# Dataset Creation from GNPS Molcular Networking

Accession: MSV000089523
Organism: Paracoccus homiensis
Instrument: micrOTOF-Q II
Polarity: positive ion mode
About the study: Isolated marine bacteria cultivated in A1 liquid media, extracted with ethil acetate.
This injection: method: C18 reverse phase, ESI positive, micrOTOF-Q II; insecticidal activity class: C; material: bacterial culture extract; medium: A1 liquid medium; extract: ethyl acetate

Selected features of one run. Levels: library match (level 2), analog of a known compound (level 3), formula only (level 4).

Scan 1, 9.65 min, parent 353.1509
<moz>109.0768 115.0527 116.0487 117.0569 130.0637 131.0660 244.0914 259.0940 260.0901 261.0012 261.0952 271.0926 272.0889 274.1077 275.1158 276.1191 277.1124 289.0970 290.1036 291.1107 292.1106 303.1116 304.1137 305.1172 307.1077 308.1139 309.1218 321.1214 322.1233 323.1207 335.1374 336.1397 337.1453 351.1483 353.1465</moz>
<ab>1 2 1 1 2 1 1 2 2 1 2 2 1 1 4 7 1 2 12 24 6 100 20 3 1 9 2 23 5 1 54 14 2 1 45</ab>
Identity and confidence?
Likely formula C20H20N2O4 ([M+H]+, ion C20H21N2O4+).
Peak formulas, by exact mass: 353.1465 precursor; 335.1374 C20H19N2O3+ (H2O lost); 321.1214 C19H17N2O3+ (CH4O lost); 303.1116 C19H15N2O2+ (CH6O2 lost); 291.1107 C18H15N2O2+ (C2H6O2 lost); 290.1036 C18H14N2O2+•

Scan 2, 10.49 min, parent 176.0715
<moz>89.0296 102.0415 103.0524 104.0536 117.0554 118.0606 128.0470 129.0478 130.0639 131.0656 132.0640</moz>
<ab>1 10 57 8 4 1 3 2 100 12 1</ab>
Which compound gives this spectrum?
Best ion formula, uncertain: C10H10NO2+. This ion alone may not settle the call.
Peak formulas, by exact mass: 130.0639 C9H8N+ (CH2O2 lost)

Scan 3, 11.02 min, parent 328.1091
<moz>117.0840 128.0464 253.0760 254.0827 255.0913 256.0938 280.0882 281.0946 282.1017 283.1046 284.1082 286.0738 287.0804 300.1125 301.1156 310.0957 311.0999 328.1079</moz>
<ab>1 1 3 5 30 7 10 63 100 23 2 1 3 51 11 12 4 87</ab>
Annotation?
Likely formula C20H13N3O2 ([M+H]+, ion C20H14N3O2+).
Peak formulas, by exact mass: 328.1079 precursor; 310.0957 C20H12N3O+ (H2O lost); 300.1125 C19H14N3O+ (CO lost); 282.1017 C19H12N3+ (CH2O2 lost); 281.0946 C19H11N3+•; 255.0913 C18H11N2+ (C2H3NO2 lost)
Ranked candidates for C20H13N3O2 [M+H]+: 1-(1H-indol-3-yl)-9H-pyrido[3,4-b]indole-3-carboxylic acid, O=C(O)c1cc2c([nH]c3ccccc32)c(-c2c[nH]c3ccccc23)n1 0.45; Bisindolylmaleimide, O=C1N=C(O)C(c2c[nH]c3ccccc23)=C1c1c[nH]c2ccccc12 0.07; 5,8-diphenylpyrido[3,4-d]pyridazine-7-carboxylic acid, O=C(O)c1nc(-c2ccccc2)c2cnncc2c1-c1ccccc1 0.05; O=C1NC(O)c2c1c1c3ccccc3[nH]c1c1[nH]c3ccccc3c21 0.03; something else 0.40

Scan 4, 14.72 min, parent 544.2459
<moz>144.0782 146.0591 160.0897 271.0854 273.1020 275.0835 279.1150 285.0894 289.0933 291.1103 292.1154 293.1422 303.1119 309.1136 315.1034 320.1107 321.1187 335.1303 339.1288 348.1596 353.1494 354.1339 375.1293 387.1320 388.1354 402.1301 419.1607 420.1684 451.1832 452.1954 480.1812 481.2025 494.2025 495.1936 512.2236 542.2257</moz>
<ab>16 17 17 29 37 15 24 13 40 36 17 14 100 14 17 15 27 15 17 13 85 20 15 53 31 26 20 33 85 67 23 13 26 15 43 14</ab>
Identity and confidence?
No confident match or formula.

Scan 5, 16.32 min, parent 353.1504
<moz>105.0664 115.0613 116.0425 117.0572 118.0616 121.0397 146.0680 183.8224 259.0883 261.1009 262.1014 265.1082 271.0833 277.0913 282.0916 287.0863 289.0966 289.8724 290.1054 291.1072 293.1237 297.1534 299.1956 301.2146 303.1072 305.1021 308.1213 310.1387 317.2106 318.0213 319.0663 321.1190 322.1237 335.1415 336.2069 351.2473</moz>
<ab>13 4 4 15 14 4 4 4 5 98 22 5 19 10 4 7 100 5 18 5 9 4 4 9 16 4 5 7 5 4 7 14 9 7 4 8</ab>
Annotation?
Likely formula C20H20N2O4 ([M+H]+, ion C20H21N2O4+).
Peak formulas, by exact mass: 290.1054 C18H14N2O2+•; 289.0966 C18H13N2O2+ (C2H8O2 lost); 271.0833 C15H13NO4+•; 261.1009 C17H13N2O+ (C3H8O3 lost); 121.0397 C6H5N2O+; 117.0572 C8H7N+•; 105.0664 C3H9N2O2+

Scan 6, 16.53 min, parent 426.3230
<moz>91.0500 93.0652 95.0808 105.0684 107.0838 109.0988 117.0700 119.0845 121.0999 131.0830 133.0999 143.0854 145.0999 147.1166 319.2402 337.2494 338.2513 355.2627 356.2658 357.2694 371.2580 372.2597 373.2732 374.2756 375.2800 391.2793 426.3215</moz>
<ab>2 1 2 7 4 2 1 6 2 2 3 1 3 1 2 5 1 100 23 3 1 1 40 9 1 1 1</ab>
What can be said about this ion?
Putatively cholic acid (C24H40O5, [M+NH4]+): CC(CCC(=O)O)C1CCC2C3C(O)CC4CC(O)CCC4(C)C3CC(O)C12C A positional isomer or stereoisomer could give the same spectrum. Class: Lipids and lipid-like molecules / Steroids and steroid derivatives.
Peak formulas, by exact mass: 426.3215 precursor; 373.2732 C24H37O3+ (2 H2O + NH3 lost); 355.2627 C24H35O2+ (H9NO3 lost); 337.2494 C24H33O+ (H11NO4 lost); 147.1166 C11H15+; 145.0999 C11H13+; 143.0854 C11H11+; 133.0999 C10H13+; 121.0999 C9H13+; 119.0845 C9H11+; 105.0684 C8H9+

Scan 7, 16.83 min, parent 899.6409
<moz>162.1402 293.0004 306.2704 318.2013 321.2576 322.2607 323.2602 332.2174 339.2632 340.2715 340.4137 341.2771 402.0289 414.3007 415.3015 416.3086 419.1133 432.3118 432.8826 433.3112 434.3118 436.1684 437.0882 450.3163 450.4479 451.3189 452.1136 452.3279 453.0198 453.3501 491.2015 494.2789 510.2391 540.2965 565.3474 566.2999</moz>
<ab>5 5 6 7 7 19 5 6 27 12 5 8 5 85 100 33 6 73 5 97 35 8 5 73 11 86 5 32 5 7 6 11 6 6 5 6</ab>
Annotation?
Composition C52H87N2O10+; not identified further. Class: Steroids and steroid derivatives.
Peak formulas, by exact mass: 540.2965 C31H42NO7+; 452.3279 C33H42N+; 451.3189 C30H43O3+; 433.3112 C23H45O7+; 432.3118 C29H40N2O+•; 415.3015 C23H43O6+; 341.2771 C19H37N2O3+; 339.2632 C19H35N2O3+; 322.2607 C19H34N2O2+•; 321.2576 C24H33+

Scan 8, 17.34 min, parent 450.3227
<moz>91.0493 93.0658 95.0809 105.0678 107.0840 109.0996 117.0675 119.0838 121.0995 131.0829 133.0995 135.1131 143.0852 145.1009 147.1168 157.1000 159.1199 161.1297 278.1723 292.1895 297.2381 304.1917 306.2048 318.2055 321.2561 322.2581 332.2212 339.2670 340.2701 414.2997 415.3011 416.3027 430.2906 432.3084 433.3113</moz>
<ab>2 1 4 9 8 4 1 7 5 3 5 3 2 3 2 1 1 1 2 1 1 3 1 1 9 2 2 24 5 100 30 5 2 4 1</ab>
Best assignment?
Composition C26H44NO5+; not identified further. Class: Steroids and steroid derivatives. Possibly formed in the source.
Peak formulas, by exact mass: 414.2997 C26H40NO3+ (2 H2O lost); 339.2670 C24H35O+; 321.2561 C24H33+; 133.0995 C10H13+; 121.0995 C9H13+; 109.0996 C8H13+; 107.0840 C8H11+

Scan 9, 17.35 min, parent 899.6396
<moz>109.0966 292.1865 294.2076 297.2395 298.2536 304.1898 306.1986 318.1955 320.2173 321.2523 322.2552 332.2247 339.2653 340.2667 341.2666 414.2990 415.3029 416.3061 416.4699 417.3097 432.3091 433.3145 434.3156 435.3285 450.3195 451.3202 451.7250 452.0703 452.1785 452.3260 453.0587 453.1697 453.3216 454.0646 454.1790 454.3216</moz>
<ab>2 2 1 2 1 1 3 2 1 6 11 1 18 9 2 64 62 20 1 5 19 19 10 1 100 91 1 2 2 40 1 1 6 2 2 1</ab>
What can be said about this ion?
Composition C52H87N2O10+; not identified further. Class: Steroids and steroid derivatives.
Peak formulas, by exact mass: 451.3202 C30H43O3+; 450.3195 C26H44NO5+; 434.3156 C30H42O2+•; 433.3145 C23H45O7+; 432.3091 C26H42NO4+; 415.3029 C23H43O6+; 414.2990 C26H40NO3+; 339.2653 C24H35O+; 322.2552 C16H36NO5+; 321.2523 C19H33N2O2+

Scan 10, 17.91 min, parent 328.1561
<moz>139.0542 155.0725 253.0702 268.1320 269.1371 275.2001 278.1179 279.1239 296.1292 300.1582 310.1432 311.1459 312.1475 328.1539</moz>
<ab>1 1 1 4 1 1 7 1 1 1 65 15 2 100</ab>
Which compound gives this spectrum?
Composition C19H22NO4+; not identified further.
Peak formulas, by exact mass: 328.1539 precursor; 310.1432 C19H20NO3+ (H2O lost); 278.1179 C18H16NO2+ (CH6O2 lost); 268.1320 C17H18NO2+ (C2H4O2 lost)

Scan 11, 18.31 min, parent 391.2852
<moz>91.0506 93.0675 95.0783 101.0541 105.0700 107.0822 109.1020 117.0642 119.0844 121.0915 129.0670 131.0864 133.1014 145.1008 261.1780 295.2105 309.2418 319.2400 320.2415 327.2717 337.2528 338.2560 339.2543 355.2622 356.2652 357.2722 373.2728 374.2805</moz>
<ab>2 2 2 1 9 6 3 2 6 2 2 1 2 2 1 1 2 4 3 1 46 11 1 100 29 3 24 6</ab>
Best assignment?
Composition C24H39O4+; not identified further. Class: Steroids and steroid derivatives.
Peak formulas, by exact mass: 373.2728 C24H37O3+ (H2O lost); 355.2622 C24H35O2+ (2 H2O lost); 337.2528 C24H33O+ (3 H2O lost); 319.2400 C24H31+ (H8O4 lost); 119.0844 C9H11+; 105.0700 C8H9+

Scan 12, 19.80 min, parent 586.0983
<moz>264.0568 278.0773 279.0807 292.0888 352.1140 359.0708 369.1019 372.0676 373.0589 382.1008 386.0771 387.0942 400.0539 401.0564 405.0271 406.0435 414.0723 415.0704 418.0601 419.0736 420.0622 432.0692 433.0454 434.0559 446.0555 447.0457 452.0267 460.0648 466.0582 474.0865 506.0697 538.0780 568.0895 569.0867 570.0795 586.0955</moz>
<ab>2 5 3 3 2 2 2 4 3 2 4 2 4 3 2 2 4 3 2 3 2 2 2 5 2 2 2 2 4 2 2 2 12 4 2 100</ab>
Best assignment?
No confident match or formula.
